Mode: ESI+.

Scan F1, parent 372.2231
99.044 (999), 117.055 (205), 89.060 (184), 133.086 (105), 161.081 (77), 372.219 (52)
Likely formula C15H30O9 ([M+NH4]+, ion C15H34NO9+). Likely class: Carboxylic acids and derivatives. Confidence 0.96. Retention time: 222 s.
Peak formulas, by exact mass: 89.060 = C4H9O2+; 99.044 = C5H7O2+; 117.055 = C5H9O3+; 161.081 = C7H13O4+

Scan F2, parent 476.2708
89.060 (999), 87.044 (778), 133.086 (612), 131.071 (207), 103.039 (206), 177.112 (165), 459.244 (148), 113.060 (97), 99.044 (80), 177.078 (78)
Likely formula C19H38O12 ([M+NH4]+, ion C19H42NO12+). Confidence 0.95. Retention time: 226 s.
Peak formulas, by exact mass: 87.044 = C4H7O2+; 89.060 = C4H9O2+; 99.044 = C5H7O2+; 103.039 = C4H7O3+; 113.060 = C6H9O2+; 131.071 = C6H11O3+; 177.112 = C8H17O4+; 459.244 = C19H39O12+ (NH3 lost)

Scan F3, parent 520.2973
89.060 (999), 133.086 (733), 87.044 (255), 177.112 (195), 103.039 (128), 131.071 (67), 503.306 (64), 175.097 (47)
Likely formula C21H42O13 ([M+NH4]+, ion C21H46NO13+). Confidence 0.96. Retention time: 233 s.
Peak formulas, by exact mass: 87.044 = C4H7O2+; 89.060 = C4H9O2+; 103.039 = C4H7O3+; 131.071 = C6H11O3+; 175.097 = C8H15O4+; 177.112 = C8H17O4+

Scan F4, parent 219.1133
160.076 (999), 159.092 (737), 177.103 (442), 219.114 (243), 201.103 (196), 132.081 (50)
Likely formula C12H14N2O2 ([M+H]+, ion C12H15N2O2+). Confidence 1.00. Retention time: 237 s.
Peak formulas, by exact mass: 132.081 = C9H10N+ (C3H5NO2 lost); 159.092 = C10H11N2+ (C2H4O2 lost); 160.076 = C10H10NO+ (C2H5NO lost); 177.103 = C10H13N2O+ (C2H2O lost); 201.103 = C12H13N2O+ (H2O lost); 219.114 = precursor
Ranked candidates for C12H14N2O2 [M+H]+: 0.11 N-Acetylserotonin, CC(=O)NCCc1c[nH]c2ccc(O)cc12; 0.03 3a-acetoxyl-1,2,3,3a,8,8a-hexahydropyrrolo-[2,3-b]indol, CC(=O)OC12CCNC1Nc1ccccc12; 0.86 none of these

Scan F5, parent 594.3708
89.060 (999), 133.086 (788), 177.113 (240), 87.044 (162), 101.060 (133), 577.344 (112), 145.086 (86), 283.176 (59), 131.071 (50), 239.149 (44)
Likely formula C25H52O14 ([M+NH4]+, ion C25H56NO14+). Likely class: Glycerolipids. Confidence 0.97. Retention time: 253 s.
Peak formulas, by exact mass: 87.044 = C4H7O2+; 89.060 = C4H9O2+; 101.060 = C5H9O2+; 131.071 = C6H11O3+; 145.086 = C7H13O3+; 177.113 = C8H17O4+; 239.149 = C10H23O6+; 283.176 = C12H27O7+; 577.344 = C25H53O14+ (NH3 lost)
Ranked candidates for C25H52O14 [M+NH4]+: 0.07 OCCOCCOCCOCCOCCOCCOCC(O)COCCOCCOCCOCCOCCO (in silico); 0.05 OCCOCCOCCOCCOCCOCCOCCOCCOCCOCCOCCOCC(O)CO (in silico); 0.04 COC(O)COCCOCCOCCOCCOCCOCCOCCOCCOCCOCCOCCO; 0.03 OCCOCCOCCOCCOCCOCCOCCOCC(O)COCCOCCOCCOCCO (in silico); 0.81 none of these

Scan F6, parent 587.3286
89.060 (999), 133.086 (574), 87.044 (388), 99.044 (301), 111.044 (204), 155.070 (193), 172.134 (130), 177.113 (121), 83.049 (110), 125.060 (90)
Composition C26H51O14+; not identified further. Confidence 0.97. Retention time: 265 s.
Peak formulas, by exact mass: 83.049 = C5H7O+; 87.044 = C4H7O2+; 89.060 = C4H9O2+; 99.044 = C5H7O2+; 111.044 = C6H7O2+; 125.060 = C7H9O2+; 155.070 = C8H11O3+; 177.113 = C8H17O4+

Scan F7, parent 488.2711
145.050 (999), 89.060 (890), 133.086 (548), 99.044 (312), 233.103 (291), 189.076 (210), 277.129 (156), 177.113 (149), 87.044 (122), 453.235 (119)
Likely formula C20H38O12 ([M+NH4]+, ion C20H42NO12+). Confidence 1.00. Retention time: 267 s.
Peak formulas, by exact mass: 87.044 = C4H7O2+; 89.060 = C4H9O2+; 99.044 = C5H7O2+; 145.050 = C6H9O4+; 177.113 = C8H17O4+; 189.076 = C8H13O5+; 233.103 = C10H17O6+; 453.235 = C20H37O11+ (H2O + NH3 lost)
Ranked candidates for C20H38O12 [M+NH4]+: 0.19 O=C(O)CCC(=O)OCCOCCOCCOCCOCCOCCOCCOCCO (in silico); 0.81 none of these

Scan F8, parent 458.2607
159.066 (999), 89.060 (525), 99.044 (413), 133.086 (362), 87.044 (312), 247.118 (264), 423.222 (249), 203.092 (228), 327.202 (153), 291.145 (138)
Likely formula C19H36O11 ([M+NH4]+, ion C19H40NO11+). Confidence 0.96. Retention time: 273 s.
Peak formulas, by exact mass: 87.044 = C4H7O2+; 89.060 = C4H9O2+; 99.044 = C5H7O2+; 159.066 = C7H11O4+; 203.092 = C9H15O5+; 247.118 = C11H19O6+; 327.202 = C14H31O8+; 423.222 = C19H35O10+ (H2O + NH3 lost)
Ranked candidates for C19H36O11 [M+NH4]+: 0.19 O=C(O)CCCC(=O)OCCOCCOCCOCCOCCOCCOCCO (in silico); 0.81 none of these

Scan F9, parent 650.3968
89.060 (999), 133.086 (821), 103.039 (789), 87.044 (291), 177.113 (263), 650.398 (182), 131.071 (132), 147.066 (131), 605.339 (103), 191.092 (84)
Likely formula C28H56O15 ([M+NH4]+, ion C28H60NO15+). Confidence 0.98. Retention time: 279 s.
Peak formulas, by exact mass: 87.044 = C4H7O2+; 89.060 = C4H9O2+; 103.039 = C4H7O3+; 131.071 = C6H11O3+; 147.066 = C6H11O4+; 177.113 = C8H17O4+; 191.092 = C8H15O5+; 605.339 = C26H53O15+ (C2H7N lost); 650.398 = precursor
Ranked candidates for C28H56O15 [M+NH4]+: 0.06 CCOC(=O)COCCOCCOCCOCCOCCOCCOCCOCCOCCOCCOCCOCCO (in silico); 0.04 COC(=O)CCOCCOCCOCCOCCOCCOCCOCCOCCOCCOCCOCCOCCO; 0.90 none of these

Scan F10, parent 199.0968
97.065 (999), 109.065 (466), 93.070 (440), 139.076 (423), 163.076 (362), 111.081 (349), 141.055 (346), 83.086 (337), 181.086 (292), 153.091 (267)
Likely formula C10H14O4 ([M+H]+, ion C10H15O4+). Confidence 0.97. Retention time: 283 s.
Peak formulas, by exact mass: 83.086 = C6H11+; 93.070 = C7H9+; 97.065 = C6H9O+; 109.065 = C7H9O+ (C3H6O3 lost); 111.081 = C7H11O+ (C3H4O3 lost); 139.076 = C8H11O2+ (C2H4O2 lost); 141.055 = C7H9O3+ (C3H6O lost); 153.091 = C9H13O2+ (CH2O2 lost); 163.076 = C10H11O2+ (2 H2O lost); 181.086 = C10H13O3+ (H2O lost)

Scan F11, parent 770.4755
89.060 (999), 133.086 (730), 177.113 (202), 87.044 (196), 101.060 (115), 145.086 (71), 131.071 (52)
Likely formula C33H68O18 ([M+NH4]+, ion C33H72NO18+). Confidence 0.90. Retention time: 284 s.
Peak formulas, by exact mass: 87.044 = C4H7O2+; 89.060 = C4H9O2+; 101.060 = C5H9O2+; 131.071 = C6H11O3+; 145.086 = C7H13O3+; 177.113 = C8H17O4+
Ranked candidates for C33H68O18 [M+NH4]+: 0.13 OCCOCCOCCOCCOCCOCC(COCCOCCOCCOCCOCCO)OCCOCCOCCOCCOCCO; 0.87 none of these

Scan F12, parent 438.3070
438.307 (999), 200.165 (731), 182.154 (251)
Composition C21H44NO8+; not identified further. Confidence 0.91. Retention time: 285 s.
Peak formulas, by exact mass: 182.154 = C11H20NO+; 200.165 = C11H22NO2+; 438.307 = precursor

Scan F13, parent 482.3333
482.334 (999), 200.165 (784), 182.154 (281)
Composition C23H48NO9+; not identified further. Confidence 0.91. Retention time: 292 s.
Peak formulas, by exact mass: 182.154 = C11H20NO+; 200.165 = C11H22NO2+; 482.334 = precursor

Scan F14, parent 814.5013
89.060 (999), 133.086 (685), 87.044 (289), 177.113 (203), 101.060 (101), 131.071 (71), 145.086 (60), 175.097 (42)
Likely formula C35H72O19 ([M+NH4]+, ion C35H76NO19+). Confidence 0.90. Retention time: 293 s.
Peak formulas, by exact mass: 87.044 = C4H7O2+; 89.060 = C4H9O2+; 101.060 = C5H9O2+; 131.071 = C6H11O3+; 145.086 = C7H13O3+; 175.097 = C8H15O4+; 177.113 = C8H17O4+
Ranked candidates for C35H72O19 [M+NH4]+: 0.08 OCCOCCOCCOCCOCCOCCOCCOCCOCCOCCOCCOCCOCCOCCOCCOCCOCC(O)CO (in silico); 0.05 OCCOCCOCCOCCOCC(COCCOCCOCCO)(COCCOCCOCCOCCO)COCCOCCOCCOCCO; 0.87 none of these

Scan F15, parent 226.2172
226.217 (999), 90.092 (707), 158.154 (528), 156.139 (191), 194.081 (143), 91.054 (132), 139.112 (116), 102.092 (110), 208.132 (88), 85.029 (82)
Composition C14H28NO+; not identified further. Confidence 0.93. Retention time: 296 s.
Peak formulas, by exact mass: 90.092 = C4H12NO+; 91.054 = C7H7+; 102.092 = C5H12NO+; 139.112 = C9H15O+ (C5H13N lost); 156.139 = C9H18NO+ (C5H10 lost); 158.154 = C9H20NO+ (C5H8 lost); 226.217 = precursor

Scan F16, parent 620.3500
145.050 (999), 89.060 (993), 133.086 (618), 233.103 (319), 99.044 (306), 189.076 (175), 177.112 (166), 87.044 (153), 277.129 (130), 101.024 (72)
Likely formula C26H50O15 ([M+NH4]+, ion C26H54NO15+). Confidence 0.99. Retention time: 297 s.
Peak formulas, by exact mass: 87.044 = C4H7O2+; 89.060 = C4H9O2+; 99.044 = C5H7O2+; 101.024 = C4H5O3+; 145.050 = C6H9O4+; 177.112 = C8H17O4+; 189.076 = C8H13O5+; 233.103 = C10H17O6+; 277.129 = C12H21O7+
Ranked candidates for C26H50O15 [M+NH4]+: 0.13 O=C(O)CCC(=O)OCCOCCOCCOCCOCCOCCOCCOCCOCCOCCOCCO (in silico); 0.87 none of these

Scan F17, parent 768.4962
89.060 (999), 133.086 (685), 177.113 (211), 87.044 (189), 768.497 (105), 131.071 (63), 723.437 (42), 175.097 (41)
Likely formula C34H70O17 ([M+NH4]+, ion C34H74NO17+). Confidence 0.90. Retention time: 299 s.
Peak formulas, by exact mass: 87.044 = C4H7O2+; 89.060 = C4H9O2+; 131.071 = C6H11O3+; 175.097 = C8H15O4+; 177.113 = C8H17O4+; 723.437 = C32H67O17+ (C2H7N lost); 768.497 = precursor
Ranked candidates for C34H70O17 [M+NH4]+: 0.07 CCC(CO)(COCCOCCOCCOCCOCCOCCOCCO)COCCOCCOCCOCCOCCOCCOCCO (in silico); 0.04 CCC(COCCOCCOCCOCCO)(COCCOCCOCCOCCOCCO)COCCOCCOCCOCCOCCO (in silico); 0.89 none of these

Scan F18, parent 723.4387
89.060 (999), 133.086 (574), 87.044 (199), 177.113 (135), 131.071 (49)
HO-PEG16-OH, OCCOCCOCCOCCOCCOCCOCCOCCOCCOCCOCCOCCOCCOCCOCCOCCO; C32H66O17, [M+H]+. No standard was run. Likely class: Organooxygen compounds. Confidence 0.95. Retention time: 299 s.
Peak formulas, by exact mass: 87.044 = C4H7O2+; 89.060 = C4H9O2+; 131.071 = C6H11O3+; 177.113 = C8H17O4+
Ranked candidates for C32H66O17 [M+H]+: 0.95 HO-PEG16-OH, OCCOCCOCCOCCOCCOCCOCCOCCOCCOCCOCCOCCOCCOCCOCCOCCO; 0.05 none of these

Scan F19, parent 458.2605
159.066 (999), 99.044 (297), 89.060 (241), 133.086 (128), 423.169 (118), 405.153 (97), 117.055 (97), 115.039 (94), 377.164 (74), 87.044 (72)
Likely formula C19H36O11 ([M+NH4]+, ion C19H40NO11+). Confidence 0.94. Retention time: 304 s.
Peak formulas, by exact mass: 87.044 = C4H7O2+; 89.060 = C4H9O2+; 99.044 = C5H7O2+; 115.039 = C5H7O3+; 117.055 = C5H9O3+; 159.066 = C7H11O4+

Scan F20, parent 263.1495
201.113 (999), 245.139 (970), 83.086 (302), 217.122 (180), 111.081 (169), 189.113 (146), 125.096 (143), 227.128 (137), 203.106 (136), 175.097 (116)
Likely formula C12H22O6 ([M+H]+, ion C12H23O6+). Confidence 0.95. Retention time: 304 s.
Peak formulas, by exact mass: 83.086 = C6H11+; 111.081 = C7H11O+; 125.096 = C8H13O+; 175.097 = C8H15O4+ (C4H8O2 lost); 189.113 = C9H17O4+ (C3H6O2 lost); 201.113 = C10H17O4+ (C2H6O2 lost); 227.128 = C12H19O4+ (2 H2O lost); 245.139 = C12H21O5+ (H2O lost)
Ranked candidates for C12H22O6 [M+H]+: 0.27 bis(2-hydroxyethyl) octanedioate, O=C(CCCCCCC(=O)OCCO)OCCO; 0.73 none of these

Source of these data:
Source given for the study: environmental samples
Mass spectrometer: Q Exactive
Material: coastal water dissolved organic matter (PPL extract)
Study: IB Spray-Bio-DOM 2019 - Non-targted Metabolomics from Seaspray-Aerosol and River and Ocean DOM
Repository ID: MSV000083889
